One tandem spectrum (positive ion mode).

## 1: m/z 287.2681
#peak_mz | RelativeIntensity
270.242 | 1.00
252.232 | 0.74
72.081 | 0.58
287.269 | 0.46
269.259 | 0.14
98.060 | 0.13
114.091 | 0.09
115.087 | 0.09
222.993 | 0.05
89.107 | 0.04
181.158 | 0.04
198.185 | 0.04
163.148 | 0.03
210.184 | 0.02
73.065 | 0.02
Assigned ions: 270.242 C16H32NO2+, 269.259 C16H33N2O+, 252.232 C16H30NO+, 72.081 C4H10N+. Likely formula C16H34N2O2 ([M+H]+, ion C16H35N2O2+). Class: Fatty Acyls. Confidence 1.00. tR 4.7 min.

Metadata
Source: Pan troglodytes
Instrument: Q Exactive
Material: feces
Extract: 50% methanol
Method: LC-MS/MS, Q Exactive, DDA
Dataset: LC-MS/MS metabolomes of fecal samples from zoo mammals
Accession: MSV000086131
